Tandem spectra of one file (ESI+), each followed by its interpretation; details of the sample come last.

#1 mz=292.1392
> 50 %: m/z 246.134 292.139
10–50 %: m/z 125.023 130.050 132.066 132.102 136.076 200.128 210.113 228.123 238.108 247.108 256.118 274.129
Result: Ion C12H22NO7+, likely [M+H]+ of C12H21NO7; structure open. RT = 36 s.
Fragment ions: 125.023 C6H5O3+ (loss of C6H17NO4) | 130.050 C5H8NO3+ (loss of C7H14O4) | 132.066 C5H10NO3+ (loss of C7H12O4) | 132.102 C6H14NO2+ (loss of C6H8O5) | 136.076 C8H10NO+ (loss of C4H12O6) | 200.128 C10H18NO3+ (loss of C2H4O4) | 210.113 C11H16NO3+ (loss of CH6O4) | 228.123 C11H18NO4+ (loss of CH2O2 + H2O) | 238.108 C12H16NO4+ (loss of 3 H2O) | 246.134 C11H20NO5+ (loss of CH2O2) | 256.118 C12H18NO5+ (loss of 2 H2O) | 274.129 C12H20NO6+ (loss of H2O) | 292.139 precursor

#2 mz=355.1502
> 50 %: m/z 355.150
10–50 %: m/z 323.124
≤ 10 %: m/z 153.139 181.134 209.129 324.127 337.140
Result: Best ion formula, uncertain: C16H23N2O7+. RT = 36 s.
Fragment ions: 153.139 C9H17N2+ | 181.134 C10H17N2O+ (loss of C6H6O6) | 209.129 C11H17N2O2+ (loss of C5H6O5) | 323.124 C15H19N2O6+ (loss of CH4O) | 337.140 C16H21N2O6+ (loss of H2O) | 355.150 precursor

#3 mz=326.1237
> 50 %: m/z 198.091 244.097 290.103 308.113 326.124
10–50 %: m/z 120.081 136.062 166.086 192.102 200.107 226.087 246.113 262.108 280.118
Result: Ion C15H20NO7+, likely [M+H]+ of C15H19NO7; structure open. Likely class: Carboxylic acids and derivatives. RT = 37 s.
Fragment ions: 120.081 C8H10N+ | 166.086 C9H12NO2+ (loss of C6H8O5) | 192.102 C11H14NO2+ (loss of C4H6O5) | 198.091 C13H12NO+ (loss of C2H8O6) | 200.107 C13H14NO+ (loss of C2H6O6) | 226.087 C14H12NO2+ (loss of CH8O5) | 244.097 C14H14NO3+ (loss of CH6O4) | 246.113 C14H16NO3+ (loss of CH4O4) | 262.108 C14H16NO4+ (loss of CH2O2 + H2O) | 280.118 C14H18NO5+ (loss of CH2O2) | 290.103 C15H16NO5+ (loss of 2 H2O) | 308.113 C15H18NO6+ (loss of H2O) | 326.124 precursor

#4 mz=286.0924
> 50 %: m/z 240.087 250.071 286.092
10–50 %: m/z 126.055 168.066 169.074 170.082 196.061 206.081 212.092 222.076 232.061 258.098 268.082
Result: Composition C12H16NO7+; not identified further. RT = 37 s.
Fragment ions: 168.066 C8H10NO3+ (loss of C4H6O4) | 169.074 C8H11NO3+• | 170.082 C8H12NO3+ (loss of C4H4O4) | 196.061 C9H10NO4+ (loss of C3H6O3) | 206.081 C11H12NO3+ (loss of CH4O4) | 212.092 C10H14NO4+ (loss of C2H2O3) | 222.076 C11H12NO4+ (loss of CH2O2 + H2O) | 232.061 C12H10NO4+ (loss of 3 H2O) | 240.087 C11H14NO5+ (loss of CH2O2) | 250.071 C12H12NO5+ (loss of 2 H2O) | 258.098 C11H16NO6+ (loss of CO) | 268.082 C12H14NO6+ (loss of H2O) | 286.092 precursor

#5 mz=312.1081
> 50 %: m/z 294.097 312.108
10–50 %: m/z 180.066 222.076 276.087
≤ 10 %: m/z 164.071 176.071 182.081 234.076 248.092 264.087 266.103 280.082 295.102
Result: Composition C14H18NO7+; not identified further. RT = 37 s.
Fragment ions: 164.071 C9H10NO2+ (loss of C5H8O5) | 176.071 C10H10NO2+ (loss of C4H8O5) | 180.066 C9H10NO3+ (loss of C5H8O4) | 182.081 C9H12NO3+ (loss of C5H6O4) | 222.076 C11H12NO4+ (loss of C3H6O3) | 234.076 C12H12NO4+ (loss of C2H6O3) | 248.092 C13H14NO4+ (loss of CH2O2 + H2O) | 264.087 C13H14NO5+ (loss of CH4O2) | 266.103 C13H16NO5+ (loss of CH2O2) | 276.087 C14H14NO5+ (loss of 2 H2O) | 280.082 C13H14NO6+ (loss of CH4O) | 294.097 C14H16NO6+ (loss of H2O) | 312.108 precursor

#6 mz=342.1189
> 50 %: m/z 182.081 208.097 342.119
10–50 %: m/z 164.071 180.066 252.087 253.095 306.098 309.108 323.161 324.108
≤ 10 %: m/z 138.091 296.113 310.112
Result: Composition C15H20NO8+; not identified further. RT = 37 s.
Fragment ions: 138.091 C8H12NO+ | 164.071 C9H10NO2+ (loss of C6H10O6) | 180.066 C9H10NO3+ (loss of C6H10O5) | 182.081 C9H12NO3+ (loss of C6H8O5) | 208.097 C11H14NO3+ (loss of C4H6O5) | 252.087 C12H14NO5+ (loss of C3H6O3) | 253.095 C12H15NO5+• | 296.113 C14H18NO6+ (loss of CH2O2) | 306.098 C15H16NO6+ (loss of 2 H2O) | 324.108 C15H18NO7+ (loss of H2O) | 342.119 precursor

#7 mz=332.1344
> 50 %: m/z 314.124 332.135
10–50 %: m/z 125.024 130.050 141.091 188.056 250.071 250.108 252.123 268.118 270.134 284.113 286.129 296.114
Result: Ion C14H22NO8+, likely [M+H]+ of C14H21NO8; structure open. RT = 38 s.
Fragment ions: 125.024 C6H5O3+ | 130.050 C5H8NO3+ | 141.091 C8H13O2+ (loss of C6H9NO6) | 188.056 C7H10NO5+ (loss of C7H12O3) | 250.071 C12H12NO5+ (loss of C2H10O3) | 250.108 C13H16NO4+ (loss of CH6O4) | 252.123 C13H18NO4+ (loss of CH4O4) | 268.118 C13H18NO5+ (loss of CH2O2 + H2O) | 270.134 C13H20NO5+ (loss of CH2O3) | 284.113 C13H18NO6+ (loss of CH4O2) | 286.129 C13H20NO6+ (loss of CH2O2) | 296.114 C14H18NO6+ (loss of 2 H2O) | 314.124 C14H20NO7+ (loss of H2O) | 332.135 precursor

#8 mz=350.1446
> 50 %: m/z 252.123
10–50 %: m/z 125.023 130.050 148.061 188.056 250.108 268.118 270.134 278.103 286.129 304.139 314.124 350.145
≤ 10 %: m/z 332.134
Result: Composition C14H24NO9+; not identified further. RT = 38 s.
Fragment ions: 125.023 C6H5O3+ | 130.050 C5H8NO3+ | 148.061 C5H10NO4+ | 188.056 C7H10NO5+ (loss of C7H14O4) | 250.108 C13H16NO4+ (loss of CH8O5) | 252.123 C13H18NO4+ (loss of CH6O5) | 268.118 C13H18NO5+ (loss of CH6O4) | 270.134 C13H20NO5+ (loss of CH4O4) | 278.103 C14H16NO5+ (loss of H8O4) | 286.129 C13H20NO6+ (loss of CH2O2 + H2O) | 304.139 C13H22NO7+ (loss of CH2O2) | 314.124 C14H20NO7+ (loss of 2 H2O) | 332.134 C14H22NO8+ (loss of H2O) | 350.145 precursor

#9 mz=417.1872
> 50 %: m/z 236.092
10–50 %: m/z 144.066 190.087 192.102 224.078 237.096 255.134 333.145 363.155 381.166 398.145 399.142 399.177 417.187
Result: Ion C18H29N2O9+, likely [M+H]+ of C18H28N2O9; structure open. RT = 40 s.
Fragment ions: 144.066 C6H10NO3+ | 190.087 C11H12NO2+ | 192.102 C11H14NO2+ | 236.092 C12H14NO4+ (loss of C6H15NO5) | 255.134 C12H19N2O4+ (loss of C6H10O5) | 333.145 C17H21N2O5+ (loss of CH8O4) | 363.155 C18H23N2O6+ (loss of 3 H2O) | 381.166 C18H25N2O7+ (loss of 2 H2O) | 399.177 C18H27N2O8+ (loss of H2O) | 417.187 precursor

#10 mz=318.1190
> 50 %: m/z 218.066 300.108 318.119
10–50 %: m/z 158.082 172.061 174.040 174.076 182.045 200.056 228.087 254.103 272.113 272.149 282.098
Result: Composition C13H20NO8+; not identified further. RT = 41 s.
Fragment ions: 158.082 C7H12NO3+ (loss of C6H8O5) | 172.061 C7H10NO4+ (loss of C6H10O4) | 174.040 C6H8NO5+ (loss of C7H12O3) | 174.076 C7H12NO4+ (loss of C6H8O4) | 182.045 C8H8NO4+ (loss of C5H12O4) | 200.056 C8H10NO5+ (loss of C5H10O3) | 218.066 C8H12NO6+ (loss of C5H8O2) | 228.087 C10H14NO5+ (loss of C3H6O3) | 254.103 C12H16NO5+ (loss of CH2O2 + H2O) | 272.113 C12H18NO6+ (loss of CH2O2) | 282.098 C13H16NO6+ (loss of 2 H2O) | 300.108 C13H18NO7+ (loss of H2O) | 318.119 precursor

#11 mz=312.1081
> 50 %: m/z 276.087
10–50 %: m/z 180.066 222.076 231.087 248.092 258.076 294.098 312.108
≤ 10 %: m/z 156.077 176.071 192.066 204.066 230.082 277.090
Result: Composition C14H18NO7+; not identified further. RT = 43 s.
Fragment ions: 176.071 C10H10NO2+ (loss of C4H8O5) | 180.066 C9H10NO3+ (loss of C5H8O4) | 192.066 C10H10NO3+ (loss of C4H8O4) | 204.066 C11H10NO3+ (loss of C3H8O4) | 222.076 C11H12NO4+ (loss of C3H6O3) | 230.082 C13H12NO3+ (loss of CH6O4) | 231.087 C10H15O6+ (loss of C4H3NO) | 248.092 C13H14NO4+ (loss of CH2O2 + H2O) | 258.076 C14H12NO4+ (loss of 3 H2O) | 276.087 C14H14NO5+ (loss of 2 H2O) | 294.098 C14H16NO6+ (loss of H2O) | 312.108 precursor

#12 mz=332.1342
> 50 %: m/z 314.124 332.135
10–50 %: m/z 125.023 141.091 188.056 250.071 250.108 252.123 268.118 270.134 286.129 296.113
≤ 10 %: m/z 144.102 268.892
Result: Ion C14H22NO8+, likely [M+H]+ of C14H21NO8; structure open. RT = 43 s.
Fragment ions: 125.023 C6H5O3+ | 141.091 C8H13O2+ (loss of C6H9NO6) | 144.102 C7H14NO2+ (loss of C7H8O6) | 188.056 C7H10NO5+ (loss of C7H12O3) | 250.071 C12H12NO5+ (loss of C2H10O3) | 250.108 C13H16NO4+ (loss of CH6O4) | 252.123 C13H18NO4+ (loss of CH4O4) | 268.118 C13H18NO5+ (loss of CH2O2 + H2O) | 270.134 C13H20NO5+ (loss of CH2O3) | 286.129 C13H20NO6+ (loss of CH2O2) | 296.113 C14H18NO6+ (loss of 2 H2O) | 314.124 C14H20NO7+ (loss of H2O) | 332.135 precursor

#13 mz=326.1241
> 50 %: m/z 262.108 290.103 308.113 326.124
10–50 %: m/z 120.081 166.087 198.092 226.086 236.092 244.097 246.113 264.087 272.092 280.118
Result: Ion C15H20NO7+, likely [M+H]+ of C15H19NO7; structure open. Likely class: Carboxylic acids and derivatives. RT = 43 s.
Fragment ions: 120.081 C8H10N+ | 166.087 C9H12NO2+ (loss of C6H8O5) | 198.092 C13H12NO+ (loss of C2H8O6) | 226.086 C14H12NO2+ (loss of CH8O5) | 236.092 C12H14NO4+ (loss of C3H6O3) | 244.097 C14H14NO3+ (loss of CH6O4) | 246.113 C14H16NO3+ (loss of CH4O4) | 262.108 C14H16NO4+ (loss of CH2O2 + H2O) | 264.087 C13H14NO5+ (loss of C2H6O2) | 272.092 C15H14NO4+ (loss of 3 H2O) | 280.118 C14H18NO5+ (loss of CH2O2) | 290.103 C15H16NO5+ (loss of 2 H2O) | 308.113 C15H18NO6+ (loss of H2O) | 326.124 precursor

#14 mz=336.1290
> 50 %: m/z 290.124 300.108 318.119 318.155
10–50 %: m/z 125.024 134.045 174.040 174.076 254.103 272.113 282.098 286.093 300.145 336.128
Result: Ion C13H22NO9+, likely [M+H]+ of C13H21NO9; structure open. RT = 44 s.
Fragment ions: 125.024 C6H5O3+ | 134.045 C4H8NO4+ | 174.040 C6H8NO5+ (loss of C7H14O4) | 174.076 C7H12NO4+ (loss of C6H10O5) | 254.103 C12H16NO5+ (loss of CH6O4) | 272.113 C12H18NO6+ (loss of CH2O2 + H2O) | 282.098 C13H16NO6+ (loss of 3 H2O) | 286.093 C12H16NO7+ (loss of CH6O2) | 290.124 C12H20NO7+ (loss of CH2O2) | 300.108 C13H18NO7+ (loss of 2 H2O) | 318.119 C13H20NO8+ (loss of H2O) | 336.128 precursor

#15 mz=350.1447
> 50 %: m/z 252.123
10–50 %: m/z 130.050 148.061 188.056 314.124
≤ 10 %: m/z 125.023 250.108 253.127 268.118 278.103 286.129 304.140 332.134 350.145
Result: Composition C14H24NO9+; not identified further. RT = 44 s.
Fragment ions: 125.023 C6H5O3+ | 130.050 C5H8NO3+ | 148.061 C5H10NO4+ | 188.056 C7H10NO5+ (loss of C7H14O4) | 250.108 C13H16NO4+ (loss of CH8O5) | 252.123 C13H18NO4+ (loss of CH6O5) | 268.118 C13H18NO5+ (loss of CH6O4) | 278.103 C14H16NO5+ (loss of H8O4) | 286.129 C13H20NO6+ (loss of CH2O2 + H2O) | 304.140 C13H22NO7+ (loss of CH2O2) | 314.124 C14H20NO7+ (loss of 2 H2O) | 332.134 C14H22NO8+ (loss of H2O) | 350.145 precursor

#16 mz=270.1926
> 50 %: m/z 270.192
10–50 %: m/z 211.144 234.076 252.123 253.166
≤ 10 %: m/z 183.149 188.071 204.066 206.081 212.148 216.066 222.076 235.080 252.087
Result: Ion C12H24N5O2+, likely [M+H]+ of C12H23N5O2; structure open. RT = 44 s.
Fragment ions: 183.149 C10H19N2O+ (loss of C2H5N3O) | 211.144 C11H19N2O2+ (loss of CH5N3) | 253.166 C12H21N4O2+ (loss of NH3) | 270.192 precursor
Chance of each structure for C12H23N5O2 [M+H]+: cyclo(L-Leu-Arg), CC(C)CC1NC(=O)C(CCCNC(=N)N)NC1=O: 28% | CCC(C)C1NC(=O)C(CCCNC(=N)N)NC1=O (in silico): 3% | none of these: 69%

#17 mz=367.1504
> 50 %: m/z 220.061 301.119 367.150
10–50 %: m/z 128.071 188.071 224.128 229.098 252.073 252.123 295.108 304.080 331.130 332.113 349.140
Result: Ion C17H23N2O7+, likely [M+H]+ of C17H22N2O7; structure open. RT = 47 s.
Fragment ions: 128.071 C6H10NO2+ | 188.071 C11H10NO2+ (loss of C6H13NO5) | 220.061 C11H10NO4+ (loss of C6H13NO3) | 224.128 C12H18NO3+ (loss of C5H5NO4) | 229.098 C13H13N2O2+ (loss of C4H10O5) | 252.123 C13H18NO4+ (loss of C4H5NO3) | 295.108 C17H15N2O3+ (loss of H8O4) | 301.119 C16H17N2O4+ (loss of CH6O3) | 331.130 C17H19N2O5+ (loss of 2 H2O) | 332.113 C17H18NO6+ (loss of H2O + NH3) | 349.140 C17H21N2O6+ (loss of H2O) | 367.150 precursor
Chance of each structure for C17H22N2O7 [M+H]+: Tryptophan 2-C-mannoside, NC(Cc1c(C2OC(CO)C(O)C(O)C2O)[nH]c2ccccc12)C(=O)O: 12% | O=CC(NC(Cc1c[nH]c2ccccc12)C(=O)O)C(O)C(O)C(O)CO (in silico): 7% | none of these: 81%

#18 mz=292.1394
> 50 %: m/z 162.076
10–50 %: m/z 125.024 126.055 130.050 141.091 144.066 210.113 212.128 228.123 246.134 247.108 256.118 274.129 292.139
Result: Ion C12H22NO7+, likely [M+H]+ of C12H21NO7; structure open. RT = 47 s.
Fragment ions: 125.024 C6H5O3+ (loss of C6H17NO4) | 130.050 C5H8NO3+ (loss of C7H14O4) | 141.091 C8H13O2+ (loss of C4H9NO5) | 144.066 C6H10NO3+ (loss of C6H12O4) | 162.076 C6H12NO4+ (loss of C6H10O3) | 210.113 C11H16NO3+ (loss of CH6O4) | 212.128 C11H18NO3+ (loss of CH4O4) | 228.123 C11H18NO4+ (loss of CH2O2 + H2O) | 246.134 C11H20NO5+ (loss of CH2O2) | 256.118 C12H18NO5+ (loss of 2 H2O) | 274.129 C12H20NO6+ (loss of H2O) | 292.139 precursor

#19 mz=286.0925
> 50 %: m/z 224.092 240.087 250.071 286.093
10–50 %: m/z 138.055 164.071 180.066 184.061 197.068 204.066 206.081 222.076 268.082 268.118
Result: Composition C12H16NO7+; not identified further. RT = 48 s.
Fragment ions: 138.055 C7H8NO2+ (loss of C5H8O5) | 164.071 C9H10NO2+ (loss of C3H6O5) | 180.066 C9H10NO3+ (loss of C3H6O4) | 184.061 C8H10NO4+ (loss of C4H6O3) | 197.068 C9H11NO4+• | 204.066 C11H10NO3+ (loss of CH6O4) | 206.081 C11H12NO3+ (loss of CH4O4) | 222.076 C11H12NO4+ (loss of CH2O2 + H2O) | 224.092 C11H14NO4+ (loss of CH2O3) | 240.087 C11H14NO5+ (loss of CH2O2) | 250.071 C12H12NO5+ (loss of 2 H2O) | 268.082 C12H14NO6+ (loss of H2O) | 286.093 precursor

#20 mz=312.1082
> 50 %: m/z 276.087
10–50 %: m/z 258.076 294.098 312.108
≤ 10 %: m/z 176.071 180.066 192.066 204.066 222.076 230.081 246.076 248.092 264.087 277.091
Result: Ion C14H18NO7+, likely [M+H]+ of C14H17NO7; structure open. RT = 48 s.
Fragment ions: 176.071 C10H10NO2+ (loss of C4H8O5) | 180.066 C9H10NO3+ (loss of C5H8O4) | 192.066 C10H10NO3+ (loss of C4H8O4) | 204.066 C11H10NO3+ (loss of C3H8O4) | 222.076 C11H12NO4+ (loss of C3H6O3) | 230.081 C13H12NO3+ (loss of CH6O4) | 246.076 C13H12NO4+ (loss of CH6O3) | 248.092 C13H14NO4+ (loss of CH2O2 + H2O) | 258.076 C14H12NO4+ (loss of 3 H2O) | 264.087 C13H14NO5+ (loss of CH4O2) | 276.087 C14H14NO5+ (loss of 2 H2O) | 294.098 C14H16NO6+ (loss of H2O) | 312.108 precursor

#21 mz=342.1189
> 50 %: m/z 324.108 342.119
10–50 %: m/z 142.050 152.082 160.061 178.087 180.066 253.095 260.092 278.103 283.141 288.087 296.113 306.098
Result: Ion C15H20NO8+, likely [M+H]+ of C15H19NO8; structure open. RT = 49 s.
Fragment ions: 142.050 C6H8NO3+ | 160.061 C6H10NO4+ (loss of C9H10O4) | 178.087 C10H12NO2+ (loss of C5H8O6) | 180.066 C9H10NO3+ (loss of C6H10O5) | 253.095 C12H15NO5+• | 260.092 C14H14NO4+ (loss of CH6O4) | 278.103 C14H16NO5+ (loss of CH2O2 + H2O) | 288.087 C15H14NO5+ (loss of 3 H2O) | 296.113 C14H18NO6+ (loss of CH2O2) | 306.098 C15H16NO6+ (loss of 2 H2O) | 324.108 C15H18NO7+ (loss of H2O) | 342.119 precursor
Chance of each structure for C15H19NO8 [M+H]+: O=C(O)C(Cc1ccc(O)cc1)N=CC1(O)OCC(O)C(O)C1O: 19% | O=C(O)CCCC(NC(Cc1ccc(O)c(O)c1)C(=O)O)C(=O)O: 8% | none of these: 73%

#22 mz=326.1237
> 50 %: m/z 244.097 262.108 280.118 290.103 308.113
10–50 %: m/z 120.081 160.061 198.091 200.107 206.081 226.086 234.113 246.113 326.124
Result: Composition C15H20NO7+; not identified further. Likely class: Carboxylic acids and derivatives. RT = 49 s.
Fragment ions: 120.081 C8H10N+ | 160.061 C6H10NO4+ (loss of C9H10O3) | 198.091 C13H12NO+ (loss of C2H8O6) | 200.107 C13H14NO+ (loss of C2H6O6) | 206.081 C11H12NO3+ (loss of C4H8O4) | 226.086 C14H12NO2+ (loss of CH8O5) | 234.113 C13H16NO3+ (loss of C2H4O4) | 244.097 C14H14NO3+ (loss of CH6O4) | 246.113 C14H16NO3+ (loss of CH4O4) | 262.108 C14H16NO4+ (loss of CH2O2 + H2O) | 280.118 C14H18NO5+ (loss of CH2O2) | 290.103 C15H16NO5+ (loss of 2 H2O) | 308.113 C15H18NO6+ (loss of H2O) | 326.124 precursor

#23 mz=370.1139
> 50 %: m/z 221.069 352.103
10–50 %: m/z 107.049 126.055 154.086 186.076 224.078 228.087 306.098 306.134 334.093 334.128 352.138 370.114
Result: Best ion formula, uncertain: C16H20NO9+. RT = 51 s.
Fragment ions: 107.049 C7H7O+ | 154.086 C8H12NO2+ | 186.076 C8H12NO4+ (loss of C8H8O5) | 221.069 C11H11NO4+• | 228.087 C10H14NO5+ (loss of C6H6O4) | 306.098 C15H16NO6+ (loss of CH2O2 + H2O) | 334.093 C16H16NO7+ (loss of 2 H2O) | 352.103 C16H18NO8+ (loss of H2O) | 370.114 precursor

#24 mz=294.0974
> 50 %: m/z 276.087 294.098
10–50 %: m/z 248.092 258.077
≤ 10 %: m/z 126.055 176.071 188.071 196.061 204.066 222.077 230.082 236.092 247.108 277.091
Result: Composition C14H16NO6+; not identified further. RT = 52 s.
Fragment ions: 176.071 C10H10NO2+ (loss of C4H6O4) | 188.071 C11H10NO2+ (loss of C3H6O4) | 196.061 C9H10NO4+ (loss of C5H6O2) | 204.066 C11H10NO3+ (loss of C3H6O3) | 222.077 C11H12NO4+ (loss of C3H4O2) | 230.082 C13H12NO3+ (loss of CH2O2 + H2O) | 236.092 C12H14NO4+ (loss of C2H2O2) | 248.092 C13H14NO4+ (loss of CH2O2) | 258.077 C14H12NO4+ (loss of 2 H2O) | 276.087 C14H14NO5+ (loss of H2O) | 294.098 precursor

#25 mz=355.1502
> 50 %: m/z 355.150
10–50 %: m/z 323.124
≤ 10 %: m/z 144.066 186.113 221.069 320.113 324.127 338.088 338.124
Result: Best ion formula, uncertain: C16H23N2O7+. RT = 52 s.
Fragment ions: 144.066 C6H10NO3+ | 186.113 C9H16NO3+ (loss of C7H7NO4) | 320.113 C16H18NO6+ (loss of H2O + NH3) | 323.124 C15H19N2O6+ (loss of CH4O) | 338.124 C16H20NO7+ (loss of NH3) | 355.150 precursor

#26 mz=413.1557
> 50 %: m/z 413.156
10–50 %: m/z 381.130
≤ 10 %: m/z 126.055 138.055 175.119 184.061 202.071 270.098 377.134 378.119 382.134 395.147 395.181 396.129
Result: Best ion formula, uncertain: C18H25N2O9+. RT = 53 s.
Fragment ions: 138.055 C7H8NO2+ | 184.061 C8H10NO4+ | 202.071 C8H12NO5+ | 270.098 C12H16NO6+ (loss of C6H9NO3) | 377.134 C18H21N2O7+ (loss of 2 H2O) | 378.119 C18H20NO8+ (loss of H2O + NH3) | 381.130 C17H21N2O8+ (loss of CH4O) | 396.129 C18H22NO9+ (loss of NH3) | 413.156 precursor

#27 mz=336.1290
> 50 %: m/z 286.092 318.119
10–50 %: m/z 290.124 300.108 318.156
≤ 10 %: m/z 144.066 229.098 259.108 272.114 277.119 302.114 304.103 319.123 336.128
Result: Composition C13H22NO9+; not identified further. RT = 53 s.
Fragment ions: 144.066 C6H10NO3+ (loss of C7H12O6) | 272.114 C12H18NO6+ (loss of CH2O2 + H2O) | 286.092 C12H16NO7+ (loss of CH6O2) | 290.124 C12H20NO7+ (loss of CH2O2) | 300.108 C13H18NO7+ (loss of 2 H2O) | 304.103 C12H18NO8+ (loss of CH4O) | 318.119 C13H20NO8+ (loss of H2O) | 336.128 precursor

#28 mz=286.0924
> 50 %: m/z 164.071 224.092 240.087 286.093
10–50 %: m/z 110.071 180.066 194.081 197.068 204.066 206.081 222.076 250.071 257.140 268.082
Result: Composition C12H16NO7+; not identified further. RT = 54 s.
Fragment ions: 164.071 C9H10NO2+ (loss of C3H6O5) | 180.066 C9H10NO3+ (loss of C3H6O4) | 194.081 C10H12NO3+ (loss of C2H4O4) | 197.068 C9H11NO4+• | 204.066 C11H10NO3+ (loss of CH6O4) | 206.081 C11H12NO3+ (loss of CH4O4) | 222.076 C11H12NO4+ (loss of CH2O2 + H2O) | 224.092 C11H14NO4+ (loss of CH2O3) | 240.087 C11H14NO5+ (loss of CH2O2) | 250.071 C12H12NO5+ (loss of 2 H2O) | 268.082 C12H14NO6+ (loss of H2O) | 286.093 precursor

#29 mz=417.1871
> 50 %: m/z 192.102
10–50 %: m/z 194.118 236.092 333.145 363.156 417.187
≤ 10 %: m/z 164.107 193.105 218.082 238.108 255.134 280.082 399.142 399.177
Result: Ion C18H29N2O9+, likely [M+H]+ of C18H28N2O9; structure open. RT = 55 s.
Fragment ions: 164.107 C10H14NO+ | 192.102 C11H14NO2+ | 194.118 C11H16NO2+ | 218.082 C12H12NO3+ (loss of C6H17NO6) | 236.092 C12H14NO4+ (loss of C6H15NO5) | 238.108 C12H16NO4+ (loss of C6H13NO5) | 255.134 C12H19N2O4+ (loss of C6H10O5) | 333.145 C17H21N2O5+ (loss of CH8O4) | 363.156 C18H23N2O6+ (loss of 3 H2O) | 399.177 C18H27N2O8+ (loss of H2O) | 417.187 precursor

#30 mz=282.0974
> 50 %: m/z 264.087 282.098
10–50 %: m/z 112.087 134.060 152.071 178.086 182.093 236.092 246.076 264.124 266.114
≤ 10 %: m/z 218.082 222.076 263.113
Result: Composition C13H16NO6+; not identified further. RT = 56 s.
Fragment ions: 134.060 C8H8NO+ (loss of C5H8O5) | 152.071 C8H10NO2+ (loss of C5H6O4) | 178.086 C10H12NO2+ (loss of C3H4O4) | 218.082 C12H12NO3+ (loss of CH2O2 + H2O) | 222.076 C11H12NO4+ (loss of C2H4O2) | 236.092 C12H14NO4+ (loss of CH2O2) | 246.076 C13H12NO4+ (loss of 2 H2O) | 264.087 C13H14NO5+ (loss of H2O) | 282.098 precursor

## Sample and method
Source: Herbiconiux sp. YR403
Acquired on: Q Exactive
Sample: method: C18 reverse phase, positive mode, Q Exactive; extract: methanol-water (1:1); material: culture supernatant; medium: R2A; strain: Herbiconiux sp. YR403
Project: Populus trees 153 microbial isolates
